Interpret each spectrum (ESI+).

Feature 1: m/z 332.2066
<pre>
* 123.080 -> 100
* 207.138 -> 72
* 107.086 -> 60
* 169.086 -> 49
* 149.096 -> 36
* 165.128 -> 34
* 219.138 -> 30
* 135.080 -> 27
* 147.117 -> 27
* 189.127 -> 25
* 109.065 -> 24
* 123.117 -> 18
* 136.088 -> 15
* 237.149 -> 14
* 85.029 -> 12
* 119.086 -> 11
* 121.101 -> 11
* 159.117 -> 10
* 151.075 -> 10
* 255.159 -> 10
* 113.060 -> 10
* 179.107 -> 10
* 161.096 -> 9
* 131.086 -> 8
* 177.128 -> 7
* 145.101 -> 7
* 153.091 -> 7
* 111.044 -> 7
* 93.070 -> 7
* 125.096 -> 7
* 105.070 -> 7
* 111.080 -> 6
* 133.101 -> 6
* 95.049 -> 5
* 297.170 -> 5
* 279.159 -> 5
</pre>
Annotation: C16H30NO6+; most likely C16H26O6 as [M+NH4]+. No structure assigned. Confidence 0.98. Retention time: 5.1 min.
Peak assignments: m/z 85.029 C4H5O2+; m/z 93.070 C7H9+; m/z 95.049 C6H7O+; m/z 105.070 C8H9+; m/z 107.086 C8H11+; m/z 109.065 C7H9O+; m/z 111.044 C6H7O2+; m/z 111.080 C7H11O+; m/z 113.060 C6H9O2+; m/z 119.086 C9H11+; m/z 121.101 C9H13+; m/z 123.080 C8H11O+; m/z 123.117 C9H15+; m/z 125.096 C8H13O+; m/z 131.086 C10H11+; m/z 133.101 C10H13+; m/z 135.080 C9H11O+; m/z 136.088 C9H12O+•; m/z 145.101 C11H13+; m/z 147.117 C11H15+; m/z 149.096 C10H13O+; m/z 151.075 C9H11O2+; m/z 153.091 C9H13O2+; m/z 159.117 C12H15+; m/z 161.096 C11H13O+; m/z 165.128 C11H17O+; m/z 169.086 C9H13O3+; m/z 177.128 C12H17O+; m/z 179.107 C11H15O2+; m/z 189.127 C13H17O+; m/z 207.138 C13H19O2+; m/z 219.138 C14H19O2+; m/z 237.149 C14H21O3+ loss of C2H9NO3; m/z 255.159 C14H23O4+ loss of C2H7NO2; m/z 279.159 C16H23O4+ loss of 2 H2O + NH3; m/z 297.170 C16H25O5+ loss of H2O + NH3

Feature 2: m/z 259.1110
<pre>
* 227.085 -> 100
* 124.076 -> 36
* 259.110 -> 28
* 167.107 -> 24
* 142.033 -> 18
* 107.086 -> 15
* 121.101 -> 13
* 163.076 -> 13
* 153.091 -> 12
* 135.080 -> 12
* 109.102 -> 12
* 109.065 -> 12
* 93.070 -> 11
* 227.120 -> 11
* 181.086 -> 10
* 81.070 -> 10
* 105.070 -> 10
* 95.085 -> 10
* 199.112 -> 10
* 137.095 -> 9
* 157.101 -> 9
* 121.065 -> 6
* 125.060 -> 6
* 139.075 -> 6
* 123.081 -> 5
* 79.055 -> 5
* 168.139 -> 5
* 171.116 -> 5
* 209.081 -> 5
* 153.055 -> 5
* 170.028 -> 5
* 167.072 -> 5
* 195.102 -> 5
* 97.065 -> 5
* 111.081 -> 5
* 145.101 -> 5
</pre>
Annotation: C11H19N2O3S+; most likely C11H18N2O3S as [M+H]+. No structure assigned. Confidence 0.94. Retention time: 5.1 min.
Peak assignments: m/z 79.055 C6H7+; m/z 81.070 C6H9+; m/z 93.070 C7H9+; m/z 95.085 C7H11+; m/z 97.065 C6H9O+; m/z 105.070 C8H9+; m/z 107.086 C8H11+; m/z 109.065 C7H9O+; m/z 109.102 C8H13+; m/z 111.081 C7H11O+; m/z 121.065 C8H9O+; m/z 121.101 C9H13+; m/z 123.081 C8H11O+; m/z 124.076 C7H10NO+; m/z 125.060 C7H9O2+; m/z 135.080 C9H11O+; m/z 137.095 C9H13O+; m/z 139.075 C8H11O2+; m/z 142.033 C6H8NOS+; m/z 153.055 C8H9O3+; m/z 153.091 C9H13O2+; m/z 163.076 C10H11O2+ loss of CH8N2OS; m/z 167.107 C10H15O2+ loss of CH4N2OS; m/z 168.139 C10H18NO+ loss of CHNO2S; m/z 170.028 C7H8NO2S+ loss of C4H11NO; m/z 181.086 C10H13O3+ loss of CH6N2S; m/z 195.102 C11H15O3+ loss of H4N2S; m/z 227.085 C10H15N2O2S+ loss of CH4O; m/z 259.110 C11H19N2O3S+ (precursor)
Candidates for C11H18N2O3S [M+H]+, with the chance of each: 0.17 COC(=O)CCCCC1SCC2NC(=O)NC21; 0.83 other

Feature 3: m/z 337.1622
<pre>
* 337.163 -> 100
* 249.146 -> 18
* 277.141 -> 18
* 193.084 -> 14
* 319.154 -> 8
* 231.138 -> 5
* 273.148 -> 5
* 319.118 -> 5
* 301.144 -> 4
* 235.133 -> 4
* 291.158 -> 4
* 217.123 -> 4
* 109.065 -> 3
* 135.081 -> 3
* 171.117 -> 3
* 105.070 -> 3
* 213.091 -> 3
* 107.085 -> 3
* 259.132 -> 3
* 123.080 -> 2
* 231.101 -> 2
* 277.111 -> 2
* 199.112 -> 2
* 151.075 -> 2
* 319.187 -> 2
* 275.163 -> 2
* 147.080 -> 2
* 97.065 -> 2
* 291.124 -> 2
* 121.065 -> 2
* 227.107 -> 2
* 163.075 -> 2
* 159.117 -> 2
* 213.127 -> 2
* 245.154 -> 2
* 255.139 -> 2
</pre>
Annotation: The ion is C16H26NaO6+. Another ion of the same compound would help confirm this. Confidence 0.92. Retention time: 5.2 min.
Peak assignments: m/z 97.065 C6H9O+; m/z 105.070 C8H9+; m/z 107.085 C8H11+; m/z 109.065 C7H9O+; m/z 121.065 C8H9O+; m/z 123.080 C8H11O+; m/z 135.081 C9H11O+; m/z 147.080 C10H11O+; m/z 151.075 C9H11O2+; m/z 159.117 C12H15+; m/z 163.075 C10H11O2+; m/z 171.117 C13H15+; m/z 193.084 C9H14NaO3+; m/z 199.112 C14H15O+; m/z 213.091 C14H13O2+; m/z 213.127 C15H17O+; m/z 217.123 C14H17O2+; m/z 227.107 C15H15O2+; m/z 231.101 C14H15O3+; m/z 231.138 C15H19O2+; m/z 235.133 C14H19O3+; m/z 245.154 C16H21O2+ loss of H5NaO4; m/z 249.146 C13H22NaO3+ loss of C3H4O3; m/z 259.132 C16H19O3+ loss of H7NaO3; m/z 275.163 C15H24NaO3+ loss of CH2O3; m/z 277.141 C14H22NaO4+ loss of C2H4O2; m/z 337.163 C16H26NaO6+ (precursor)

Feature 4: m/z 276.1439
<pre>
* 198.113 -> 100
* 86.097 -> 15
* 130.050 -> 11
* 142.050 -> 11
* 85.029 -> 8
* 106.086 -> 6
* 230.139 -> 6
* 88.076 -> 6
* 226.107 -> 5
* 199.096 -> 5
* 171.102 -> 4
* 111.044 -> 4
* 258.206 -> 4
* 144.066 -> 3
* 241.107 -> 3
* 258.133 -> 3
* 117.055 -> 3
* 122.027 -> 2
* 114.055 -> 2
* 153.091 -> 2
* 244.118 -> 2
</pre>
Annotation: C12H22NO6+; most likely C12H21NO6 as [M+H]+. No structure assigned. Likely class: Carboxylic acids and derivatives. Confidence 0.98. Retention time: 5.2 min.
Peak assignments: m/z 85.029 C4H5O2+; m/z 86.097 C5H12N+; m/z 88.076 C4H10NO+; m/z 106.086 C4H12NO2+; m/z 130.050 C5H8NO3+; m/z 142.050 C6H8NO3+; m/z 171.102 C9H15O3+; m/z 198.113 C10H16NO3+ loss of C2H6O3; m/z 199.096 C10H15O4+ loss of C2H7NO2; m/z 226.107 C11H16NO4+ loss of CH6O2; m/z 230.139 C11H20NO4+ loss of CH2O2

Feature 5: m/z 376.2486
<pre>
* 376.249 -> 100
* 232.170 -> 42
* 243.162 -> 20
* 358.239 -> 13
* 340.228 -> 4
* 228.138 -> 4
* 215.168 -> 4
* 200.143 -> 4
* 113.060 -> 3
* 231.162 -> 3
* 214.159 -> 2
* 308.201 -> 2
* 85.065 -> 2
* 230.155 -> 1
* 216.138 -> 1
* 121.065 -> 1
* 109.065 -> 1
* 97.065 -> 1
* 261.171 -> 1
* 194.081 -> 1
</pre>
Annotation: The ion is C22H34NO4+. Confidence 1.00. Retention time: 5.3 min.
Peak assignments: m/z 85.065 C5H9O+; m/z 113.060 C6H9O2+; m/z 200.143 C14H18N+; m/z 214.159 C15H20N+; m/z 228.138 C15H18NO+; m/z 232.170 C15H22NO+; m/z 243.162 C16H21NO+•; m/z 308.201 C21H26NO+ loss of CH8O3; m/z 340.228 C22H30NO2+ loss of 2 H2O; m/z 358.239 C22H32NO3+ loss of H2O; m/z 376.249 C22H34NO4+ (precursor)

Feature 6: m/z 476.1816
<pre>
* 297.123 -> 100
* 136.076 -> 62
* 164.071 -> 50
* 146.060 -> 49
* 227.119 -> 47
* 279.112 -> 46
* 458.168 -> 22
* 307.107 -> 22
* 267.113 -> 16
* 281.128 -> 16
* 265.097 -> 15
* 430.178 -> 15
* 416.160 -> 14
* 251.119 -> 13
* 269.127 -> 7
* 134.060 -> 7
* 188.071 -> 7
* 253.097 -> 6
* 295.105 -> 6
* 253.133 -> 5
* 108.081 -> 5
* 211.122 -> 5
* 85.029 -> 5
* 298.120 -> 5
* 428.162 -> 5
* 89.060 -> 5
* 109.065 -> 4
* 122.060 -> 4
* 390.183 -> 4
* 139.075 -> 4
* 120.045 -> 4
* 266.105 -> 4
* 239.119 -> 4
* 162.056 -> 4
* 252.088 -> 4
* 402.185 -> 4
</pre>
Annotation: The ion is C26H26N3O6+. Confidence 0.97. Retention time: 5.5 min.
Peak assignments: m/z 85.029 C4H5O2+; m/z 108.081 C7H10N+; m/z 109.065 C7H9O+; m/z 120.045 C7H6NO+; m/z 122.060 C7H8NO+; m/z 134.060 C8H8NO+; m/z 136.076 C8H10NO+; m/z 139.075 C8H11O2+; m/z 146.060 C9H8NO+; m/z 164.071 C9H10NO2+; m/z 188.071 C11H10NO2+; m/z 227.119 C14H15N2O+; m/z 251.119 C16H15N2O+; m/z 253.097 C15H13N2O2+; m/z 253.133 C16H17N2O+; m/z 265.097 C16H13N2O2+; m/z 267.113 C16H15N2O2+; m/z 281.128 C17H17N2O2+; m/z 297.123 C17H17N2O3+; m/z 307.107 C18H15N2O3+; m/z 416.160 C24H22N3O4+ loss of C2H4O2; m/z 428.162 C25H22N3O4+ loss of CH4O2; m/z 430.178 C25H24N3O4+ loss of CH2O2

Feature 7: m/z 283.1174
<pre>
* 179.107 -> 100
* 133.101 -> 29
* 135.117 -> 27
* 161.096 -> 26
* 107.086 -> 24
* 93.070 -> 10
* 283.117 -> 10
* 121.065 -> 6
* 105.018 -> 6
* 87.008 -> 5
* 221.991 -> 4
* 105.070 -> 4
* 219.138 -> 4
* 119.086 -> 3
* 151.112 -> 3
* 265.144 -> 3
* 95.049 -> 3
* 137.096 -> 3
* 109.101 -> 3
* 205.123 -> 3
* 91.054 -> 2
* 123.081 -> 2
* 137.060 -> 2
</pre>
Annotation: C14H19O6+; most likely C14H18O6 as [M+H]+. No structure assigned. Confidence 0.84. Retention time: 5.6 min.
Peak assignments: m/z 87.008 C3H3O3+; m/z 93.070 C7H9+; m/z 105.018 C3H5O4+; m/z 105.070 C8H9+; m/z 107.086 C8H11+; m/z 121.065 C8H9O+; m/z 133.101 C10H13+; m/z 135.117 C10H15+; m/z 161.096 C11H13O+; m/z 179.107 C11H15O2+; m/z 283.117 C14H19O6+ (precursor)

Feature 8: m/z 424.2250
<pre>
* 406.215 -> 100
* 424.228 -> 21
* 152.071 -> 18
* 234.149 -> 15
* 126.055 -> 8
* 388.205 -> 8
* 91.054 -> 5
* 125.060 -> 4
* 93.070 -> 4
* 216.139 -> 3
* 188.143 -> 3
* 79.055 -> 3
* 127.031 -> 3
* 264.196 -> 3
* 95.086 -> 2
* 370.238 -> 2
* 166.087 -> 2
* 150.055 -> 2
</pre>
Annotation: C23H35ClNO4+; most likely C23H34ClNO4 as [M+H]+. No structure assigned. Confidence 0.90. Retention time: 5.7 min.
Peak assignments: m/z 91.054 C7H7+; m/z 125.060 C7H9O2+; m/z 126.055 C6H8NO2+; m/z 152.071 C8H10NO2+; m/z 234.149 C14H20NO2+; m/z 388.205 C23H31ClNO2+ loss of 2 H2O; m/z 406.215 C23H33ClNO3+ loss of H2O; m/z 424.228 C23H35ClNO4+ (precursor)

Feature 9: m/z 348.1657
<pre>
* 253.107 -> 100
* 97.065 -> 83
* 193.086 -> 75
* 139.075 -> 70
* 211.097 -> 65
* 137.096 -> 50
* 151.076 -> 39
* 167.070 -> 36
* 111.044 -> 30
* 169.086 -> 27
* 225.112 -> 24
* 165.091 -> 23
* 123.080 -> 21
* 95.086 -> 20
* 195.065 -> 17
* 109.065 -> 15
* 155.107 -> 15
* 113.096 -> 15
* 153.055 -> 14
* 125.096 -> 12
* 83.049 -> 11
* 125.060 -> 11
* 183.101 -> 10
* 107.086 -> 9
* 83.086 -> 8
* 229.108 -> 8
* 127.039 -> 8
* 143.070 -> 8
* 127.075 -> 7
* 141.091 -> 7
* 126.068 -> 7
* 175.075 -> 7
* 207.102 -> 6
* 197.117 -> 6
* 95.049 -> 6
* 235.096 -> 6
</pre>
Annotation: C15H26NO8+; most likely C15H22O8 as [M+NH4]+. No structure assigned. Confidence 0.98. Retention time: 5.7 min.
Peak assignments: m/z 83.049 C5H7O+; m/z 83.086 C6H11+; m/z 95.049 C6H7O+; m/z 95.086 C7H11+; m/z 97.065 C6H9O+; m/z 107.086 C8H11+; m/z 109.065 C7H9O+; m/z 111.044 C6H7O2+; m/z 113.096 C7H13O+; m/z 123.080 C8H11O+; m/z 125.060 C7H9O2+; m/z 125.096 C8H13O+; m/z 127.039 C6H7O3+; m/z 127.075 C7H11O2+; m/z 137.096 C9H13O+; m/z 139.075 C8H11O2+; m/z 141.091 C8H13O2+; m/z 143.070 C7H11O3+; m/z 151.076 C9H11O2+; m/z 153.055 C8H9O3+; m/z 155.107 C9H15O2+; m/z 165.091 C10H13O2+; m/z 167.070 C9H11O3+; m/z 169.086 C9H13O3+; m/z 175.075 C11H11O2+; m/z 183.101 C10H15O3+; m/z 197.117 C11H17O3+; m/z 207.102 C12H15O3+; m/z 211.097 C11H15O4+; m/z 225.112 C12H17O4+; m/z 229.108 C11H17O5+; m/z 235.096 C13H15O4+; m/z 253.107 C13H17O5+ loss of C2H9NO3

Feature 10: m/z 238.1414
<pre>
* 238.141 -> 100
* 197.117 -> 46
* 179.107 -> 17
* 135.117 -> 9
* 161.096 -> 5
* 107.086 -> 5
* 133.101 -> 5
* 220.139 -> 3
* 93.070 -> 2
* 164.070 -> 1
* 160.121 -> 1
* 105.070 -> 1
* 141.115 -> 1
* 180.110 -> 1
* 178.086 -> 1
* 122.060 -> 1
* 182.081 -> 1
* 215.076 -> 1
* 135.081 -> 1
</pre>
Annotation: C11H21NNaO3+; most likely C11H21NO3 as [M+Na]+. No structure assigned. Another ion of the same compound would help confirm this. Confidence 0.93. Retention time: 5.8 min.
Peak assignments: m/z 93.070 C7H9+; m/z 107.086 C8H11+; m/z 133.101 C10H13+; m/z 135.117 C10H15+; m/z 161.096 C11H13O+ loss of H8NNaO2; m/z 179.107 C11H15O2+ loss of H6NNaO; m/z 197.117 C11H17O3+ loss of H4NNa

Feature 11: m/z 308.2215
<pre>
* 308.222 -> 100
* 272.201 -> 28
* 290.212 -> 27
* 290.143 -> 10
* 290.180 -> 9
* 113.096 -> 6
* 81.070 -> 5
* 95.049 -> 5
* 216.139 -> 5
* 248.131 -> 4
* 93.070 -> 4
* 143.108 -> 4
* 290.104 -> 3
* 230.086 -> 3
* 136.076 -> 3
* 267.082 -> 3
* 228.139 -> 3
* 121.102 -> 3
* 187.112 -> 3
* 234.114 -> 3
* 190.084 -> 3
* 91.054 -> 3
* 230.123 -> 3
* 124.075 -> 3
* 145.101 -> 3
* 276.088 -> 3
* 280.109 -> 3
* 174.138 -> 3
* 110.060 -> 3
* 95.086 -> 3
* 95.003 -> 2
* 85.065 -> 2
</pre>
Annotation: The ion is C18H30NO3+. Confidence 0.93. Retention time: 5.8 min.
Peak assignments: m/z 81.070 C6H9+; m/z 85.065 C5H9O+; m/z 91.054 C7H7+; m/z 93.070 C7H9+; m/z 95.049 C6H7O+; m/z 95.086 C7H11+; m/z 110.060 C6H8NO+; m/z 113.096 C7H13O+; m/z 121.102 C9H13+; m/z 124.075 C7H10NO+; m/z 136.076 C8H10NO+; m/z 143.108 C8H15O2+; m/z 145.101 C11H13+; m/z 228.139 C15H18NO+ loss of C3H12O2; m/z 272.201 C18H26NO+ loss of 2 H2O; m/z 290.212 C18H28NO2+ loss of H2O; m/z 308.222 C18H30NO3+ (precursor)

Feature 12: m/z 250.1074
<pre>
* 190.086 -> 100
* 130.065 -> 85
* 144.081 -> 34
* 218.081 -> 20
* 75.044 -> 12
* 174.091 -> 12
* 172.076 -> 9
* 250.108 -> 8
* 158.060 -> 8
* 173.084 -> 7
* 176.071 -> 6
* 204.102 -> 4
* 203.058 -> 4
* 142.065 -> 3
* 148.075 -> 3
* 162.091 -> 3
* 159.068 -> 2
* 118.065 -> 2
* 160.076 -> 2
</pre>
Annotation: C13H16NO4+; most likely C13H15NO4 as [M+H]+. No structure assigned. Likely class: Indoles and derivatives. Confidence 0.87. Retention time: 5.8 min.
Peak assignments: m/z 75.044 C3H7O2+; m/z 130.065 C9H8N+; m/z 144.081 C10H10N+; m/z 158.060 C10H8NO+ loss of C3H8O3; m/z 172.076 C11H10NO+ loss of C2H6O3; m/z 174.091 C11H12NO+ loss of C2H4O3; m/z 176.071 C10H10NO2+ loss of C3H6O2; m/z 190.086 C11H12NO2+ loss of C2H4O2; m/z 204.102 C12H14NO2+ loss of CH2O2; m/z 218.081 C12H12NO3+ loss of CH4O; m/z 250.108 C13H16NO4+ (precursor)

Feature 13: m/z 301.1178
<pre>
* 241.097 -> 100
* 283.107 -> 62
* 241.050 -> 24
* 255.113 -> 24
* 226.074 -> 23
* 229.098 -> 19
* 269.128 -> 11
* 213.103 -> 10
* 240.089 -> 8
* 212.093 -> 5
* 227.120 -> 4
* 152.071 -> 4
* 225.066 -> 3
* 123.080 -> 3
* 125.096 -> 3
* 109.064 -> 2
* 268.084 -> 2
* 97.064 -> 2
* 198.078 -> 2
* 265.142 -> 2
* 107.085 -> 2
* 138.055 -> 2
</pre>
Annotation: The ion is C16H17N2O4+. Confidence 0.99. Retention time: 5.8 min.
Peak assignments: m/z 212.093 C10H14NO4+ loss of C6H3N; m/z 213.103 C13H13N2O+ loss of C3H4O3; m/z 226.074 C13H10N2O2+•; m/z 229.098 C13H13N2O2+ loss of C3H4O2; m/z 241.050 C14H9O4+ loss of C2H8N2; m/z 241.097 C14H13N2O2+ loss of C2H4O2; m/z 255.113 C15H15N2O2+ loss of CH2O2; m/z 283.107 C16H15N2O3+ loss of H2O

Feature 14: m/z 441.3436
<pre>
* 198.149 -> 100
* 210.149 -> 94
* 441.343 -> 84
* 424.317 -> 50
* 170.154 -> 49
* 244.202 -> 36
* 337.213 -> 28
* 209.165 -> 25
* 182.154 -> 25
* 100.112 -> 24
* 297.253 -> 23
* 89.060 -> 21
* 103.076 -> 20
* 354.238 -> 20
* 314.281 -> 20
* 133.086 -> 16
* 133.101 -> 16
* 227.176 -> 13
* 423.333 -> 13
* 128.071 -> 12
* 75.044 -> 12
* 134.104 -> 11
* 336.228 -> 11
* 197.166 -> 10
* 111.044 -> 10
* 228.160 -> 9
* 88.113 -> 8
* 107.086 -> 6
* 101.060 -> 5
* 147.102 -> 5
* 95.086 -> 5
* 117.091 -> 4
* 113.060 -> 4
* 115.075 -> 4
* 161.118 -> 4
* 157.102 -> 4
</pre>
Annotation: C23H45N4O4+; most likely C23H44N4O4 as [M+H]+. No structure assigned. Confidence 0.96. Retention time: 5.8 min.
Peak assignments: m/z 75.044 C3H7O2+; m/z 88.113 C5H14N+; m/z 95.086 C7H11+; m/z 100.112 C6H14N+; m/z 101.060 C5H9O2+; m/z 103.076 C5H11O2+; m/z 107.086 C8H11+; m/z 111.044 C6H7O2+; m/z 113.060 C6H9O2+; m/z 115.075 C6H11O2+; m/z 117.091 C6H13O2+; m/z 128.071 C6H10NO2+; m/z 133.101 C10H13+; m/z 147.102 C7H15O3+; m/z 170.154 C10H20NO+; m/z 182.154 C11H20NO+; m/z 197.166 C11H21N2O+; m/z 198.149 C11H20NO2+; m/z 209.165 C12H21N2O+; m/z 210.149 C12H20NO2+; m/z 227.176 C12H23N2O2+; m/z 228.160 C12H22NO3+; m/z 244.202 C12H26N3O2+; m/z 297.253 C17H33N2O2+; m/z 314.281 C17H36N3O2+; m/z 423.333 C23H43N4O3+ loss of H2O; m/z 424.317 C23H42N3O4+ loss of NH3; m/z 441.343 C23H45N4O4+ (precursor)

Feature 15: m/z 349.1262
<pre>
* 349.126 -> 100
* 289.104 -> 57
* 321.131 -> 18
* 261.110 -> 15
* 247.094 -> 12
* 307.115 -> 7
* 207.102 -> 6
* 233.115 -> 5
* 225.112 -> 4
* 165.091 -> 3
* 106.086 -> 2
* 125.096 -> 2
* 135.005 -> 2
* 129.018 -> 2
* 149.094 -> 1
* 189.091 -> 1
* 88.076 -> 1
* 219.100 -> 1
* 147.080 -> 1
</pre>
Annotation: C16H22NaO7+; most likely C16H22O7 as [M+Na]+. No structure assigned. Confidence 0.98. Retention time: 5.9 min.
Peak assignments: m/z 165.091 C10H13O2+; m/z 207.102 C12H15O3+; m/z 225.112 C12H17O4+; m/z 233.115 C12H18NaO3+; m/z 247.094 C12H16NaO4+; m/z 261.110 C13H18NaO4+ loss of C3H4O3; m/z 289.104 C14H18NaO5+ loss of C2H4O2; m/z 307.115 C14H20NaO6+ loss of C2H2O; m/z 321.131 C15H22NaO6+ loss of CO; m/z 349.126 C16H22NaO7+ (precursor)

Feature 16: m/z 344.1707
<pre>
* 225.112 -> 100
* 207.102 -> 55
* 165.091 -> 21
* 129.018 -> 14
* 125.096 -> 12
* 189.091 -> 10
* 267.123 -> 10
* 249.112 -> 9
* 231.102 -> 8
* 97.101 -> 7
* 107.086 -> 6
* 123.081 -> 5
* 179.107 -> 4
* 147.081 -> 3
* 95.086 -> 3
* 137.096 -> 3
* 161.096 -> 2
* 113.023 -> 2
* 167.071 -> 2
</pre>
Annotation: C16H26NO7+; most likely C16H22O7 as [M+NH4]+. No structure assigned. Confidence 0.99. Retention time: 5.9 min.
Peak assignments: m/z 97.101 C7H13+; m/z 107.086 C8H11+; m/z 123.081 C8H11O+; m/z 125.096 C8H13O+; m/z 129.018 C5H5O4+; m/z 165.091 C10H13O2+; m/z 189.091 C12H13O2+; m/z 207.102 C12H15O3+; m/z 225.112 C12H17O4+; m/z 231.102 C14H15O3+; m/z 249.112 C14H17O4+ loss of C2H9NO3; m/z 267.123 C14H19O5+ loss of C2H7NO2

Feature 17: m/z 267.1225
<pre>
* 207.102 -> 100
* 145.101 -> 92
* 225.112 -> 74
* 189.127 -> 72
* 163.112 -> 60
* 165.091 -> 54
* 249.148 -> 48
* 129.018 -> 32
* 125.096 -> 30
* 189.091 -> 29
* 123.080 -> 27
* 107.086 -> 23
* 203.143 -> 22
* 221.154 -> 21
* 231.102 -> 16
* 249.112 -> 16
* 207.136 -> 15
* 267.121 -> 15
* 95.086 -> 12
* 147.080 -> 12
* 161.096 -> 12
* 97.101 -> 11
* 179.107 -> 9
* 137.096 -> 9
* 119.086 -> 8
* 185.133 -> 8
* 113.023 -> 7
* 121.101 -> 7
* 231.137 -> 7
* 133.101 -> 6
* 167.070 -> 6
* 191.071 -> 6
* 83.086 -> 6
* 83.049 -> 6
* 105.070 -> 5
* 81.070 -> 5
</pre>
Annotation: The ion is C14H19O5+. Confidence 1.00. Retention time: 5.9 min.
Peak assignments: m/z 81.070 C6H9+; m/z 83.049 C5H7O+; m/z 83.086 C6H11+; m/z 95.086 C7H11+; m/z 97.101 C7H13+; m/z 105.070 C8H9+; m/z 107.086 C8H11+; m/z 113.023 C5H5O3+; m/z 119.086 C9H11+; m/z 121.101 C9H13+; m/z 123.080 C8H11O+; m/z 125.096 C8H13O+; m/z 129.018 C5H5O4+; m/z 133.101 C10H13+; m/z 137.096 C9H13O+; m/z 145.101 C11H13+; m/z 147.080 C10H11O+; m/z 161.096 C11H13O+; m/z 163.112 C11H15O+; m/z 165.091 C10H13O2+; m/z 167.070 C9H11O3+; m/z 179.107 C11H15O2+ loss of C3H4O3; m/z 189.091 C12H13O2+ loss of C2H6O3; m/z 189.127 C13H17O+ loss of CH2O4; m/z 191.071 C11H11O3+ loss of C3H8O2; m/z 207.102 C12H15O3+ loss of C2H4O2; m/z 225.112 C12H17O4+ loss of C2H2O; m/z 231.102 C14H15O3+ loss of 2 H2O; m/z 249.112 C14H17O4+ loss of H2O; m/z 267.121 C14H19O5+ (precursor)

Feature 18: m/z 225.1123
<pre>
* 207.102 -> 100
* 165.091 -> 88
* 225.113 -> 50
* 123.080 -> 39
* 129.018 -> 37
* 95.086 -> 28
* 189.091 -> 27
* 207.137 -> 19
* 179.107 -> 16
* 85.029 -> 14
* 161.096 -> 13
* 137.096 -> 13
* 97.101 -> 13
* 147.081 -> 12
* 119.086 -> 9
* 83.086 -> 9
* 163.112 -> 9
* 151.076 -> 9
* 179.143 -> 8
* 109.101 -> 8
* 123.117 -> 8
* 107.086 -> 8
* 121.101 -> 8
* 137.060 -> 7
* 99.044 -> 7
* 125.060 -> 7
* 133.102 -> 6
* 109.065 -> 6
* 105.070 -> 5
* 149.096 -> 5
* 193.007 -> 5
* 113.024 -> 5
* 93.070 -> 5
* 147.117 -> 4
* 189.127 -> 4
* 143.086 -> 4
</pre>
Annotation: The ion is C12H17O4+. Confidence 1.00. Retention time: 5.9 min.
Peak assignments: m/z 83.086 C6H11+; m/z 85.029 C4H5O2+; m/z 93.070 C7H9+; m/z 95.086 C7H11+; m/z 97.101 C7H13+; m/z 99.044 C5H7O2+; m/z 105.070 C8H9+; m/z 107.086 C8H11+; m/z 109.065 C7H9O+; m/z 109.101 C8H13+; m/z 113.024 C5H5O3+; m/z 119.086 C9H11+; m/z 121.101 C9H13+; m/z 123.080 C8H11O+; m/z 123.117 C9H15+; m/z 125.060 C7H9O2+; m/z 129.018 C5H5O4+ loss of C7H12; m/z 133.102 C10H13+ loss of C2H4O4; m/z 137.060 C8H9O2+ loss of C4H8O2; m/z 137.096 C9H13O+ loss of C3H4O3; m/z 147.081 C10H11O+ loss of C2H6O3; m/z 147.117 C11H15+ loss of CH2O4; m/z 149.096 C10H13O+ loss of C2H4O3; m/z 151.076 C9H11O2+ loss of C3H6O2; m/z 161.096 C11H13O+ loss of CH2O2 + H2O; m/z 163.112 C11H15O+ loss of CH2O3; m/z 165.091 C10H13O2+ loss of C2H4O2; m/z 179.107 C11H15O2+ loss of CH2O2; m/z 189.091 C12H13O2+ loss of 2 H2O; m/z 207.102 C12H15O3+ loss of H2O; m/z 225.113 C12H17O4+ (precursor)

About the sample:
Sample origin: Pseudo-nitzschia hasleana
Instrument: Q-Exactive
Material: culture dissolved organic matter
Extract: unfiltered
Dataset: Pseudonitzschia Metabolomes
